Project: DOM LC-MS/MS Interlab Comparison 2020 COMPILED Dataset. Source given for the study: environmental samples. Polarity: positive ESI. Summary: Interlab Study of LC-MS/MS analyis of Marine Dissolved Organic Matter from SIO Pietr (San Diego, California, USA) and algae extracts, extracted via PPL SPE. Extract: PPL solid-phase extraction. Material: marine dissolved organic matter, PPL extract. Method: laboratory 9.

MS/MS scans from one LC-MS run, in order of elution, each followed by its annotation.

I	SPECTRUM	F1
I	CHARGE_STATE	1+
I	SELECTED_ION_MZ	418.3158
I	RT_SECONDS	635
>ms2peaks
69.0705 = 24.3 <C5H9+>
81.0705 = 25.1 <C6H9+>
83.0861 = 17.6 <C6H11+>
95.0860 = 17.9 <C7H11+>
97.1016 = 30.3 <C7H13+>
107.0858 = 26.3 <C8H11+>
121.1014 = 40.3 <C9H13+>
125.0962 = 45.7 <C8H13O+>
135.1168 = 44.2 <C10H15+>
139.1116 = 48.3 <C9H15O+>
149.1324 = 25.6 <C11H17+>
153.1273 = 33.9 <C10H17O+>
167.1428 = 19.2 <C11H19O+>
189.1121 = 22.5 <C9H17O4+>
203.1277 = 95.8 <C10H19O4+>
217.1433 = 93.4 <C11H21O4+>
231.1589 = 100.0 <C12H23O4+>
245.1745 = 60.8 <C13H25O4+>
277.2161 = 35.2
305.2110 = 17.7 <C19H29O3+>
309.2421 = 27.4
387.2737 = 48.2
Interpretation: Likely formula C22H40O6 ([M+NH4]+, ion C22H44NO6+). Estimated probability 0.97.

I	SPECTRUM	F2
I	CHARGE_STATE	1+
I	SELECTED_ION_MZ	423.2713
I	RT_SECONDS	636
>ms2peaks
55.0550 = 1.3 <C4H7+>
69.0706 = 2.9 <C5H9+>
81.0704 = 2.0 <C6H9+>
83.0497 = 1.0 <C5H7O+>
83.0861 = 1.0 <C6H11+>
95.0861 = 2.9 <C7H11+>
97.1017 = 1.0 <C7H13+>
107.0858 = 1.0 <C8H11+>
109.1015 = 2.3 <C8H13+>
111.0807 = 1.4 <C7H11O+>
119.0858 = 1.2 <C9H11+>
121.1010 = 1.5 <C9H13+>
123.1169 = 1.6 <C9H15+>
133.1011 = 1.4 <C10H13+>
135.1168 = 1.0 <C10H15+>
147.1167 = 1.2 <C11H15+>
247.1482 = 1.3
250.1354 = 1.9
363.2507 = 1.0 <C20H36NaO4+ (loss of C2H4O2)>
373.2736 = 1.3
407.9716 = 1.1
423.2716 = 100.0 <C22H40NaO6+ (precursor)>
Interpretation: Ion formula C22H40NaO6+; adduct and structure open. This ion alone may not settle the call. Estimated probability 0.95.

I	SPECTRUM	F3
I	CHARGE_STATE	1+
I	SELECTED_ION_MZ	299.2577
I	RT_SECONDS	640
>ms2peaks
55.0550 = 30.7 <C4H7+>
57.0706 = 59.4 <C4H9+>
69.0706 = 90.4 <C5H9+>
71.0862 = 32.8 <C5H11+>
81.0704 = 69.1 <C6H9+>
83.0861 = 90.6 <C6H11+>
85.0653 = 38.2 <C5H9O+>
95.0860 = 100.0 <C7H11+>
97.1016 = 76.7 <C7H13+>
109.1015 = 83.3 <C8H13+>
111.1171 = 46.6 <C8H15+>
123.1170 = 68.1 <C9H15+>
133.1012 = 29.2 <C10H13+>
137.1324 = 31.4 <C10H17+>
149.1324 = 31.3 <C11H17+>
221.2261 = 46.7 <C16H29+ (loss of C2H6O3)>
231.2106 = 50.1 <C17H27+ (loss of CH8O3)>
239.1792 = 51.7
239.2366 = 29.4 <C16H31O+ (loss of C2H4O2)>
249.2210 = 59.6 <C17H29O+ (loss of CH6O2)>
267.2318 = 42.4 <C17H31O2+ (loss of CH4O)>
285.2422 = 72.1 <C17H33O3+ (loss of CH2)>
Interpretation: Ion formula C18H35O3+; adduct and structure open. Estimated probability 1.00.

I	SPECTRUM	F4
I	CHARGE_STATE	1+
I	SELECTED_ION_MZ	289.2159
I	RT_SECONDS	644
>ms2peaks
59.0499 = 13.3 <C3H7O+>
81.0704 = 13.5 <C6H9+>
93.0703 = 14.3 <C7H9+>
95.0860 = 13.6 <C7H11+>
103.0393 = 19.9
105.0702 = 13.3 <C8H9+>
117.0548 = 43.6
119.0857 = 17.5 <C9H11+>
121.1013 = 18.4 <C9H13+>
131.0856 = 13.7 <C10H11+>
133.1012 = 20.9 <C10H13+>
135.0652 = 13.8
135.1168 = 16.9 <C10H15+>
145.1012 = 14.2 <C11H13+>
147.1167 = 13.9 <C11H15+>
159.1167 = 14.6 <C12H15+>
173.1324 = 16.8 <C13H17+>
215.1793 = 81.1 <C16H23+ (loss of C3H6O2)>
229.1949 = 27.6 <C17H25+ (loss of C2H4O2)>
239.1792 = 22.3 <C18H23+ (loss of CH6O2)>
257.1898 = 41.0 <C18H25O+ (loss of CH4O)>
289.2159 = 100.0 <C19H29O2+ (precursor)>
Interpretation: Ion formula C19H29O2+; adduct and structure open. Estimated probability 1.00.

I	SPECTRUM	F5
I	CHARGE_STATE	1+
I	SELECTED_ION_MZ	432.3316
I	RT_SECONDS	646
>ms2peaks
69.0705 = 25.0 <C5H9+>
81.0704 = 28.9 <C6H9+>
83.0861 = 28.9 <C6H11+>
95.0860 = 29.1 <C7H11+>
97.1016 = 30.0 <C7H13+>
107.0859 = 26.2 <C8H11+>
121.1014 = 45.0 <C9H13+>
125.0962 = 42.7 <C8H13O+>
135.1168 = 48.8 <C10H15+>
139.1117 = 48.2 <C9H15O+>
149.1324 = 46.6 <C11H17+>
153.1273 = 36.1 <C10H17O+>
167.1430 = 25.8 <C11H19O+>
203.1277 = 71.6 <C10H19O4+>
217.1433 = 100.0 <C11H21O4+>
231.1589 = 86.4 <C12H23O4+>
245.1745 = 91.3 <C13H25O4+>
259.1903 = 43.4 <C14H27O4+>
291.2316 = 44.7
319.2267 = 22.8 <C20H31O3+>
323.2578 = 31.1
401.2896 = 58.5
Interpretation: Likely formula C23H42O6 ([M+NH4]+, ion C23H46NO6+). Estimated probability 0.95.
